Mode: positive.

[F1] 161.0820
++++ 50-100% | 120.0557 [C6H6N3+ loss of C2H3N] 161.0820 [precursor]
+++ 15-50% | 93.0451 [C5H5N2+ loss of C3H4N2] 95.0608 [C5H7N2+ loss of C3H2N2] 96.0448 105.0337 119.0604 [C7H7N2+ loss of CH2N2] 121.0643 [C6H7N3+•] 134.0712 [C7H8N3+ loss of HCN]
++ 4-15% | 111.0555
Annotation: The ion is C8H9N4+. Eluted at 0.4 min.

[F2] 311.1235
++++ 50-100% | 136.0756 [C8H10NO+] 165.0544 [C9H9O3+] 182.0811 [C9H12NO3+]
+++ 15-50% | 84.0449 [C4H6NO+] 123.0440 [C7H7O2+] 147.0439 [C9H7O2+] 180.0880 311.1201
++ 4-15% | 130.0499 [C5H8NO3+] 166.0581
Annotation: Formula C14H18N2O6, ion [M+H]+. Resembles Glutamyltyrosine (C(CC(O)=NC(Cc1ccc(O)cc1)C(=O)O)C(N)C(=O)O) but not peak for peak; possibly an isomer. The isomer alpha-Glutamyl-Tyrosine (NC(CCC(=O)O)C(=O)NC(Cc1ccc(O)cc1)C(=O)O) fits about as well. Class: Organic acids and derivatives / Carboxylic acids and derivatives. Eluted at 0.7 min.

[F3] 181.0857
++++ 50-100% | 95.0496 [C6H7O+ loss of C4H6O2] 123.0441 [C7H7O2+ loss of C3H6O]
+++ 15-50% | 93.0713 95.0869 99.0444 [C5H7O2+ loss of C5H6O] 125.0598 [C7H9O2+ loss of C3H4O] 135.0805 [C9H11O+ loss of CH2O2] 163.0759 [C10H11O2+ loss of H2O] 165.0907 181.0879 [precursor]
Annotation: The ion is C10H13O3+. Eluted at 0.5 min.

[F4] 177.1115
++++ 50-100% | 97.0652 [C6H9O+ loss of C2H8O3] 141.0909 [C8H13O2+ loss of 2 H2O]
+++ 15-50% | 119.0493 128.9508 149.0121
++ 4-15% | 91.0546 [C7H7+ loss of CH10O4] 98.0686 123.0805 [C8H11O+ loss of 3 H2O] 146.9614 147.0439
Annotation: C8H17O4+; most likely C8H16O4 as [M+H]+. No structure assigned. Eluted at 0.6 min.
Ranked candidates for C8H16O4 [M+H]+: 18% CC(O)C1(O)CCC(O)OC1C (in silico); 4% 2,3-Dihydropyrenophorolic acid, CC(O)CCC(O)CCC(=O)O; 78% other

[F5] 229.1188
++++ 50-100% | 84.0449 [C4H6NO+] 118.0864 [C5H12NO2+] 183.1126 [C9H15N2O2+ loss of CH2O2]
+++ 15-50% | 86.0969 [C5H12N+]
++ 4-15% | 115.0868 116.0707 [C5H10NO2+] 138.0912 [C8H12NO+ loss of C2H5NO3] 155.1177 [C8H15N2O+ loss of C2H2O3] 184.1162 229.1193 [precursor]
Annotation: Formula C10H16N2O4, ion [M+H]+. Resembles Pyroglutamylvaline (CC(C)C(NC(=O)C1CCC(=O)N1)C(=O)O) but not peak for peak; possibly an isomer. Compound class: Organic acids and derivatives / Carboxylic acids and derivatives. Eluted at 0.6 min.

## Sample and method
Organism or sample type: Homo sapiens
MS platform: Q Exactive
Study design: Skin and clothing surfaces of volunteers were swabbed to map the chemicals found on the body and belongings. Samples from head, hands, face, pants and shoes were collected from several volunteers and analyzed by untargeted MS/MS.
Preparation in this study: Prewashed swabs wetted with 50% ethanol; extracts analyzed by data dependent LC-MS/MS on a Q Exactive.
Extract: 50% ethanol swab
Material: skin and surface swab
Dataset: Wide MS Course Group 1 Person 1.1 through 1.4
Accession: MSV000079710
